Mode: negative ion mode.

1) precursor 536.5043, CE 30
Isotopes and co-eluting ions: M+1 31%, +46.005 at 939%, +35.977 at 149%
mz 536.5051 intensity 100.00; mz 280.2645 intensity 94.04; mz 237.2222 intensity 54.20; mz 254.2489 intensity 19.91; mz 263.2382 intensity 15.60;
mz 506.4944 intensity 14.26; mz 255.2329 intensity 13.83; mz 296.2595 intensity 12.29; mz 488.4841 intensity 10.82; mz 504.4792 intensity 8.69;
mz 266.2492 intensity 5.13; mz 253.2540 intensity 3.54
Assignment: C34H67NO3, seen as [M-H]-: Cer 34:1;O2. Sum composition; the individual chains are not resolved. Eluted at 331 s.
Peak assignments: 237.2222 = C16H29O- | 254.2489 = C16H32NO- | 255.2329 = C16H31O2- | 263.2382 = C18H31O- | 280.2645 = C18H34NO- | 296.2595 = C18H34NO2- | 488.4841 = C33H62NO- (loss of CH4O2) | 504.4792 = C33H62NO2- (loss of CH4O) | 506.4944 = C33H64NO2- (loss of CH2O) | 536.5051 = precursor

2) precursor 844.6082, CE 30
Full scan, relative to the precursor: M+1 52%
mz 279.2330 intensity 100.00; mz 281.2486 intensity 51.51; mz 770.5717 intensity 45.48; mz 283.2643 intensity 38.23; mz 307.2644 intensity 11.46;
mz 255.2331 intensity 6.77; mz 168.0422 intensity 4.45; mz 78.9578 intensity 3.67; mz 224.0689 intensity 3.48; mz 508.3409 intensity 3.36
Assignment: phosphatidylcholine; PC 36:2; C44H84NO8P; [M+CH3COO]-. Eluted at 331 s.
Peak assignments: 168.0422 = C4H11NO4P- | 255.2331 = C16H31O2- | 279.2330 = C18H31O2- | 281.2486 = C18H33O2- | 283.2643 = C18H35O2- | 307.2644 = C20H35O2- | 770.5717 = C43H81NO8P- (loss of C3H6O2)

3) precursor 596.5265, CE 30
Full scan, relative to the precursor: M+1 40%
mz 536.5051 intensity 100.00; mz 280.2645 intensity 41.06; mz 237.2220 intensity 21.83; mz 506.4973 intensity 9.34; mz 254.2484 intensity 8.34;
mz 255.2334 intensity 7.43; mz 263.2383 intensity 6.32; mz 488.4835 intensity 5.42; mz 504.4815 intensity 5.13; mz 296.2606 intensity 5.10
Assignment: [M+CH3COO]- of Cer 34:1;O2, C34H67NO3; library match, given at the level the spectrum supports. Eluted at 331 s.
Peak assignments: 237.2220 = C16H29O- | 254.2484 = C16H32NO- | 255.2334 = C16H31O2- | 263.2383 = C18H31O- | 280.2645 = C18H34NO- | 488.4835 = C33H62NO- | 536.5051 = C34H66NO3- (loss of C2H4O2)

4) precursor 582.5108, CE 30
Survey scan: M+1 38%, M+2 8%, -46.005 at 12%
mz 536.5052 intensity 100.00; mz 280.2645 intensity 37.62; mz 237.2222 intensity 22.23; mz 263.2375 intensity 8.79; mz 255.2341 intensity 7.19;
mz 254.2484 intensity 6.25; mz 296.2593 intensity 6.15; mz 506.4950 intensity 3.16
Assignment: Ion formula C35H68NO5-; adduct and structure open. Class: Sphingolipids. (p = 1.00). Eluted at 332 s.
Peak assignments: 237.2222 = C16H29O- | 254.2484 = C16H32NO- | 263.2375 = C18H31O- | 280.2645 = C18H34NO- | 296.2593 = C18H34NO2- | 536.5052 = C34H66NO3- (loss of CH2O2)

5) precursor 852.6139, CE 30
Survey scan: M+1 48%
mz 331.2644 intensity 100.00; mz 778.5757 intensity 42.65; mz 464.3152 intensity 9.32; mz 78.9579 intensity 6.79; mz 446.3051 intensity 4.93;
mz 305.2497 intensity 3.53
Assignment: Likely formula C46H84NO7P ([M+CH3COO]-, ion C48H87NO9P-). Class: Glycerophospholipids. (p = 1.00). Eluted at 332 s.
Peak assignments: 331.2644 = C22H35O2- | 464.3152 = C23H47NO6P- | 778.5757 = C45H81NO7P- (loss of C3H6O2)

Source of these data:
Source: Homo sapiens
Acquired on: Thermo Q Exactive HF hybrid Orbitrap
Study design: Human iPSC-derived cardiomyocytes with HADHA mutation or knockout were compared with wild type after fatty acid supplementation. Untargeted lipidomics was used to study fatty acid oxidation defects and cardiolipin remodeling.
This injection: method: reversed phase C18, negative mode; material: iPSC-derived cardiomyocytes; genotype: wild type; time: 12 days; mass range: lowmz; treatment: fatty acid supplementation
Title: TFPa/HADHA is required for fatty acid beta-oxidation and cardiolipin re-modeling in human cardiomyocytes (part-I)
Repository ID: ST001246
